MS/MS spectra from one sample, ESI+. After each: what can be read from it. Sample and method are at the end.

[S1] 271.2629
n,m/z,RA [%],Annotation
1,81.070,9,C6H9+
2,83.050,4,C5H7O+
3,83.086,16,C6H11+
4,85.102,8,C6H13+
5,89.060,4,
6,93.070,5,C7H9+
7,95.086,11,C7H11+
8,97.065,4,C6H9O+
9,97.102,9,C7H13+
10,98.097,4,
11,103.076,27,C5H11O2+
12,107.086,6,C8H11+
13,109.101,7,C8H13+
14,117.091,20,C6H13O2+
15,121.101,7,
16,125.096,5,C8H13O+
17,131.107,9,C7H15O2+
18,135.117,5,C10H15+
19,145.123,5,
20,172.133,5,
21,186.168,4,
22,271.263,100,precursor
Assignment: Likely formula C17H34O2 ([M+H]+, ion C17H35O2+). tR 720 s.

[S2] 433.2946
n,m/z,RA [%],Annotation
1,81.071,100,C6H9+
2,91.055,47,C7H7+
3,93.070,93,C7H9+
4,95.050,56,C6H7O+
5,95.086,92,C7H11+
6,105.070,90,C8H9+
7,107.086,98,C8H11+
8,109.065,67,C7H9O+
9,109.102,53,C8H13+
10,111.044,47,C6H7O2+
11,119.086,78,C9H11+
12,121.065,88,C8H9O+
13,121.101,66,
14,123.081,56,C8H11O+
15,131.086,58,
16,133.101,75,
17,135.080,60,
18,145.101,67,
19,147.080,45,C10H11O+
20,147.117,44,C11H15+
21,159.117,81,C12H15+
22,187.112,47,C13H15O+
Assignment: Composition C26H41O5+; not identified further. tR 631 s.

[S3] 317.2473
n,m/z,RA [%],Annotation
1,81.070,36,C6H9+
2,91.055,29,C7H7+
3,93.070,24,C7H9+
4,95.086,28,C7H11+
5,105.070,22,C8H9+
6,107.086,18,C8H11+
7,109.101,22,C8H13+
8,119.086,27,C9H11+
9,121.101,33,
10,131.085,19,
11,133.101,36,
12,135.117,27,C10H15+
13,145.101,17,
14,147.117,28,C11H15+
15,149.132,16,C11H17+
16,159.117,16,C12H15+
17,161.133,26,C12H17+
18,175.149,22,C13H19+
19,187.148,15,C14H19+
20,267.211,28,C20H27+ loss of CH6O2
21,285.221,28,C20H29O+ loss of CH4O
22,317.247,100,precursor
Assignment: Composition C21H33O2+; not identified further. tR 672 s.

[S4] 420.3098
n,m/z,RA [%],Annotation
1,81.070,13,C6H9+
2,95.086,17,C7H11+
3,107.086,35,C8H11+
4,109.101,16,C8H13+
5,119.086,14,C9H11+
6,121.101,32,
7,123.081,15,C8H11O+
8,133.101,13,
9,135.117,14,C10H15+
10,137.096,20,C9H13O+
11,147.117,14,C11H15+
12,149.096,15,
13,151.075,17,C9H11O2+
14,163.148,41,C12H19+
15,165.127,36,C11H17O+
16,177.127,16,C12H17O+
17,189.127,18,C13H17O+
18,223.169,24,C14H23O2+
19,245.190,21,C17H25O+
20,263.201,72,C17H27O2+
21,385.274,31,C25H37O3+ loss of H2O + NH3
22,403.285,100,C25H39O4+ loss of NH3
Assignment: Likely formula C25H38O4 ([M+NH4]+, ion C25H42NO4+). tR 648 s.

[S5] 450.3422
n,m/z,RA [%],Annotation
1,75.045,9,C3H7O2+
2,81.070,44,C6H9+
3,83.086,43,C6H11+
4,85.102,35,C6H13+
5,89.024,10,C3H5O3+
6,95.086,74,C7H11+
7,97.102,25,C7H13+
8,103.039,46,C4H7O3+
9,109.101,40,C8H13+
10,111.117,8,C8H15+
11,123.117,24,C9H15+
12,137.132,14,C10H17+
13,145.049,100,C6H9O4+
14,151.148,7,C11H19+
15,163.060,35,C6H11O5+
16,221.226,8,C16H29+
17,239.237,71,C16H31O+
18,313.274,33,C19H37O3+
19,327.289,22,C20H39O3+
20,341.268,77,C20H37O4+
21,401.290,66,C22H41O6+ loss of CH7NO
22,415.306,23,C23H43O6+ loss of H2O + NH3
Assignment: Likely formula C23H44O7 ([M+NH4]+, ion C23H48NO7+). tR 676 s.

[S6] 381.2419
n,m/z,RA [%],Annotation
1,81.070,10,C6H9+
2,91.055,8,C7H7+
3,93.070,9,C7H9+
4,95.086,10,C7H11+
5,105.070,10,C8H9+
6,107.086,11,C8H11+
7,109.065,7,C7H9O+
8,109.101,8,C8H13+
9,119.086,100,C9H11+
10,121.101,10,
11,133.101,10,
12,145.101,7,
13,157.101,13,C12H13+
14,159.117,10,C12H15+
15,163.112,23,C11H15O+
16,169.101,8,C13H13+
17,185.096,8,C13H13O+
18,209.133,23,C16H17+
19,227.143,33,C16H19O+
20,323.200,32,C22H27O2+ loss of C3H6O
21,363.233,9,C25H31O2+ loss of H2O
22,381.247,15,precursor
Assignment: Composition C25H33O3+; not identified further. tR 636 s.

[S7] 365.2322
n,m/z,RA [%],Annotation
1,79.055,18,C6H7+
2,81.070,29,C6H9+
3,91.055,18,C7H7+
4,93.070,24,C7H9+
5,95.050,15,C6H7O+
6,95.086,27,C7H11+
7,105.070,23,C8H9+
8,107.086,26,C8H11+
9,109.065,18,C7H9O+
10,109.102,20,C8H13+
11,119.086,28,C9H11+
12,121.101,21,
13,123.081,19,C8H11O+
14,131.086,17,
15,133.101,23,
16,145.101,19,
17,147.080,22,C10H11O+
18,149.096,15,
19,157.101,17,C12H13+
20,171.117,15,C13H15+
21,305.211,100,C19H29O3+ loss of C2H4O2
22,365.230,26,precursor
Assignment: Composition C21H33O5+; not identified further. tR 617 s.

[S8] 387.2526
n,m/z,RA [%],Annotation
1,79.055,59,C6H7+
2,81.070,80,C6H9+
3,91.055,74,C7H7+
4,93.070,76,C7H9+
5,95.050,50,C6H7O+
6,95.086,76,C7H11+
7,105.070,83,C8H9+
8,107.086,83,C8H11+
9,109.065,67,C7H9O+
10,109.101,55,C8H13+
11,119.086,100,C9H11+
12,121.101,56,
13,131.086,73,
14,133.101,99,
15,135.080,67,
16,143.086,54,C11H11+
17,145.101,62,
18,147.080,55,C10H11O+
19,157.101,54,C12H13+
20,161.096,54,C11H13O+
21,351.193,49,
22,387.253,63,precursor
Assignment: Composition C24H35O4+; not identified further. tR 637 s.

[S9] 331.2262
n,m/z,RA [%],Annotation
1,79.055,19,C6H7+
2,81.070,30,C6H9+
3,91.055,19,C7H7+
4,93.070,20,C7H9+
5,95.086,23,C7H11+
6,105.070,22,C8H9+
7,107.086,20,C8H11+
8,109.102,19,C8H13+
9,117.070,20,C9H9+
10,119.086,23,C9H11+
11,131.086,23,
12,133.101,19,
13,135.080,23,
14,145.101,19,
15,159.080,45,C11H11O+
16,169.101,19,C13H13+
17,203.143,22,C14H19O+
18,215.143,72,C15H19O+
19,271.205,21,C19H27O+ loss of C2H4O2
20,281.190,35,C20H25O+ loss of CH6O2
21,299.200,100,C20H27O2+ loss of CH4O
22,331.226,32,precursor
Assignment: Composition C21H31O3+; not identified further. tR 645 s.

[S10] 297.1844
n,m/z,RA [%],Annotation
1,81.070,36,C6H9+
2,93.070,29,C7H9+
3,95.086,44,C7H11+
4,105.070,25,C8H9+
5,107.086,36,C8H11+
6,109.102,28,C8H13+
7,119.086,26,C9H11+
8,121.101,29,
9,131.086,43,
10,133.101,96,
11,145.101,25,
12,149.096,25,
13,157.101,22,C12H13+
14,159.081,62,C11H11O+
15,171.117,28,C13H15+
16,173.132,26,C13H17+
17,177.091,35,C11H13O2+
18,237.164,25,C18H21+ loss of C2H4O2
19,251.180,21,C19H23+ loss of CH2O2
20,279.174,38,C20H23O+ loss of H2O
21,279.232,22,
22,297.185,100,precursor
Assignment: Composition C20H25O2+; not identified further. tR 641 s.

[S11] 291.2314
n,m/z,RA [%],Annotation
1,79.055,27,C6H7+
2,81.070,34,C6H9+
3,91.055,16,C7H7+
4,93.070,43,C7H9+
5,95.086,41,C7H11+
6,105.070,18,C8H9+
7,107.086,35,C8H11+
8,109.102,30,C8H13+
9,119.086,23,C9H11+
10,121.101,61,
11,133.101,27,
12,135.117,42,C10H15+
13,145.101,14,
14,147.117,27,C11H15+
15,149.133,41,C11H17+
16,159.117,15,C12H15+
17,161.132,19,C12H17+
18,163.148,27,C12H19+
19,175.148,18,C13H19+
20,241.195,29,C18H25+ loss of CH6O2
21,259.206,25,C18H27O+ loss of CH4O
22,291.232,100,precursor
Assignment: Composition C19H31O2+; not identified further. tR 668 s.

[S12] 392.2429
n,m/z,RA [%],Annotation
1,93.070,6,C7H9+
2,111.081,9,C7H11O+
3,115.076,43,C6H11O2+
4,133.101,15,
5,135.081,7,
6,139.075,12,C8H11O2+
7,143.070,87,C7H11O3+
8,149.060,12,C9H9O2+
9,157.101,100,C12H13+
10,163.075,7,C10H11O2+
11,191.070,10,C11H11O3+
12,195.102,8,C11H15O3+
13,199.112,8,C14H15O+
14,223.096,26,C12H15O4+
15,223.148,7,
16,255.174,7,C18H23O+
17,269.154,8,
18,283.169,81,C19H23O2+
19,293.153,10,C20H21O2+ loss of C2H13NO3
20,311.164,18,C20H23O3+ loss of C2H11NO2
21,315.195,79,C20H27O3+ loss of C2H7NO2
22,343.191,11,C21H27O4+ loss of CH7NO
Assignment: Composition C22H34NO5+; not identified further. tR 627 s.

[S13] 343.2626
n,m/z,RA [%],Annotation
1,79.055,21,C6H7+
2,81.070,36,C6H9+
3,91.055,32,C7H7+
4,93.070,27,C7H9+
5,95.086,40,C7H11+
6,105.070,29,C8H9+
7,107.086,23,C8H11+
8,109.102,24,C8H13+
9,117.070,21,C9H9+
10,119.086,30,C9H11+
11,121.101,25,
12,131.086,36,
13,133.101,35,
14,145.101,32,
15,147.117,27,C11H15+
16,159.117,23,C12H15+
17,161.133,20,C12H17+
18,173.133,26,C13H17+
19,175.148,23,C13H19+
20,201.164,20,C15H21+
21,311.237,38,C22H31O+ loss of CH4O
22,343.263,100,precursor
Assignment: Composition C23H35O2+; not identified further. tR 678 s.

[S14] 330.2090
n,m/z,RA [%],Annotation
1,76.040,20,C2H6NO2+
2,81.070,8,C6H9+
3,83.086,7,C6H11+
4,90.055,79,C3H8NO2+
5,93.070,7,C7H9+
6,95.086,7,C7H11+
7,97.102,6,C7H13+
8,102.092,6,C5H12NO+
9,107.086,7,C8H11+
10,109.101,6,C8H13+
11,121.101,8,
12,127.058,9,C7H11S+
13,135.117,18,C10H15+
14,149.132,5,C11H17+
15,169.104,100,C10H17S+
16,186.131,13,C10H20NS+
17,229.126,47,C12H21O2S+
18,246.152,22,C12H24NO2S+ loss of C5H8O
19,252.232,4,C16H30NO+ loss of CH2O2S
20,270.188,19,C15H28NOS+ loss of C2H4O2
21,312.253,19,
Assignment: Likely formula C17H31NO3S ([M+H]+, ion C17H32NO3S+). tR 625 s.

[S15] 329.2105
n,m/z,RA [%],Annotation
1,81.070,30,C6H9+
2,91.055,25,C7H7+
3,93.070,26,C7H9+
4,95.086,32,C7H11+
5,101.060,44,C5H9O2+
6,105.070,41,C8H9+
7,107.086,25,C8H11+
8,119.086,28,C9H11+
9,129.055,27,
10,131.086,28,
11,133.101,26,
12,143.086,27,C11H11+
13,145.101,23,
14,149.096,28,
15,157.101,23,C12H13+
16,159.117,25,C12H15+
17,201.127,21,C14H17O+
18,213.127,29,C15H17O+
19,269.190,22,
20,279.174,22,
21,297.185,100,
22,329.211,67,precursor
Assignment: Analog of Gestodene (C#CC1(O)C=CC2C3CCC4=CC(=O)CCC4C3CCC21CC); mass difference +18.0106, +H2O. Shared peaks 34, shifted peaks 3. Ion formula C21H29O3+. The scaffold is a hypothesis. tR 645 s.

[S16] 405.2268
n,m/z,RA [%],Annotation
1,79.055,21,C6H7+
2,81.071,21,C6H9+
3,91.055,24,C7H7+
4,93.070,24,C7H9+
5,95.086,19,C7H11+
6,105.070,18,C8H9+
7,107.086,18,C8H11+
8,109.102,13,C8H13+
9,115.076,78,C6H11O2+
10,119.086,17,C9H11+
11,121.101,13,
12,131.086,14,
13,133.101,14,
14,135.081,14,
15,143.070,100,C7H11O3+
16,145.101,13,
17,187.112,85,C13H15O+
18,215.107,12,C14H15O2+
19,223.096,20,C12H15O4+
20,247.132,15,C15H19O3+
21,313.180,51,C20H25O3+ loss of C3H8O3
22,345.206,40,C21H29O4+ loss of C2H4O2
Assignment: Likely formula C23H32O6 ([M+H]+, ion C23H33O6+). tR 625 s.

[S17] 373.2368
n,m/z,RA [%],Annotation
1,79.055,55,C6H7+
2,81.070,100,C6H9+
3,91.054,53,C7H7+
4,93.070,74,C7H9+
5,95.086,76,C7H11+
6,105.070,63,C8H9+
7,107.086,73,C8H11+
8,109.065,54,C7H9O+
9,109.102,79,C8H13+
10,117.070,41,C9H9+
11,119.086,65,C9H11+
12,121.101,51,
13,123.081,37,C8H11O+
14,131.086,58,
15,133.101,71,
16,135.117,39,C10H15+
17,145.101,57,
18,147.117,38,C11H15+
19,149.096,51,
20,171.117,45,C13H15+
21,341.211,68,C22H29O3+ loss of CH4O
22,373.237,89,precursor
Assignment: Composition C23H33O4+; not identified further. tR 639 s.

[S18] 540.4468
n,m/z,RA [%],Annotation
1,81.070,7,C6H9+
2,83.086,5,C6H11+
3,85.102,19,C6H13+
4,87.045,7,C4H7O2+
5,89.060,100,
6,97.102,5,C7H13+
7,105.070,7,C8H9+
8,107.086,7,C8H11+
9,117.091,6,C6H13O2+
10,121.102,5,
11,133.086,64,
12,177.112,15,
13,285.280,7,
14,327.201,10,
15,523.419,9,
Assignment: Likely formula C28H58O8 ([M+NH4]+, ion C28H62NO8+). tR 673 s.
Chance of each structure for C28H58O8 [M+NH4]+: CCCCCCCCCCCCCCOCCOCCOCCOCCOCCOCCOCCO 0.52; none of these 0.48

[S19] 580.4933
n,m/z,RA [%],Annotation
1,81.070,6,C6H9+
2,83.086,5,C6H11+
3,90.055,100,C3H8NO2+
4,95.086,5,C7H11+
5,97.102,6,C7H13+
6,121.101,6,
7,135.117,5,C10H15+
8,233.227,4,C17H29+
9,280.264,5,C18H34NO+
10,326.269,8,C19H36NO3+
11,340.285,42,C20H38NO3+
12,358.296,12,C20H40NO4+
Assignment: Likely formula C35H65NO5 ([M+H]+, ion C35H66NO5+). Likely class: Carboxylic acids and derivatives. tR 772 s.
Chance of each structure for C35H65NO5 [M+H]+: COC(=O)CNC(=O)CC(CCCCCCCCCCCC(C)C)OC(=O)CCC=CCCCCCCCC(C)C 0.46; none of these 0.54

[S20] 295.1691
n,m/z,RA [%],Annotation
1,193.123,8,C12H17O2+
2,207.117,6,C16H15+ loss of C4H8O2
3,222.121,5,
4,234.140,13,C18H18+•
5,249.164,38,C19H21+ loss of CH2O2
6,262.135,5,
7,263.164,6,
8,277.158,100,C20H21O+ loss of H2O
Assignment: Composition C20H23O2+; not identified further. tR 617 s.

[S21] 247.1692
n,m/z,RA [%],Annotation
1,91.055,7,C7H7+
2,95.086,8,C7H11+
3,105.070,11,C8H9+
4,107.086,9,C8H11+
5,109.065,7,C7H9O+
6,117.070,8,C9H9+
7,119.086,12,C9H11+
8,124.087,18,
9,131.086,17,
10,133.101,9,
11,145.101,25,
12,159.081,9,C11H11O+ loss of C5H12O
13,159.117,19,C12H15+ loss of C4H8O2
14,161.132,8,C12H17+ loss of C4H6O2
15,173.096,8,C12H13O+ loss of C4H10O
16,173.132,20,C13H17+ loss of C3H6O2
17,187.112,11,C13H15O+ loss of C3H8O
18,187.148,20,C14H19+ loss of C2H4O2
19,191.106,9,C12H15O2+ loss of C4H8
20,201.164,16,C15H21+ loss of CH2O2
21,229.159,10,C16H21O+ loss of H2O
22,247.169,100,precursor
Assignment: Composition C16H23O2+; not identified further. tR 618 s.

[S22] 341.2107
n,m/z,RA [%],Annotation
1,81.070,48,C6H9+
2,91.055,36,C7H7+
3,93.070,49,C7H9+
4,95.086,51,C7H11+
5,105.070,43,C8H9+
6,107.086,42,C8H11+
7,109.101,38,C8H13+
8,119.086,59,C9H11+
9,121.101,37,
10,131.086,34,
11,133.101,62,
12,137.060,37,C8H9O2+
13,145.101,36,
14,157.101,40,C12H13+
15,161.096,31,C11H13O+
16,171.117,49,C13H15+
17,227.143,52,C16H19O+
18,273.185,48,C18H25O2+ loss of C4H4O
19,277.179,32,C17H25O3+ loss of C5H4
20,309.150,34,
21,309.185,77,C21H25O2+ loss of CH4O
22,341.211,100,precursor
Assignment: Composition C22H29O3+; not identified further. tR 633 s.

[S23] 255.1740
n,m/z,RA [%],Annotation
1,79.055,8,C6H7+
2,91.055,7,C7H7+
3,93.070,9,C7H9+
4,105.070,7,C8H9+
5,107.086,24,C8H11+
6,109.065,13,C7H9O+
7,117.070,11,C9H9+
8,119.086,6,C9H11+
9,121.101,7,
10,131.086,4,
11,133.101,7,
12,135.080,100,
13,145.101,6,
14,157.101,5,C12H13+ loss of C6H10O
15,158.109,5,
16,171.117,7,C13H15+ loss of C5H8O
17,173.133,9,C13H17+ loss of C5H6O
18,196.125,11,C15H16+•
19,197.132,10,C15H17+ loss of C3H6O
20,211.148,33,C16H19+ loss of C2H4O
21,213.164,7,C16H21+ loss of C2H2O
22,255.174,33,precursor
Assignment: Composition C18H23O+; not identified further. tR 635 s.

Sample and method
Source given for the study: environmental samples
Mass spectrometer: Q Exactive
This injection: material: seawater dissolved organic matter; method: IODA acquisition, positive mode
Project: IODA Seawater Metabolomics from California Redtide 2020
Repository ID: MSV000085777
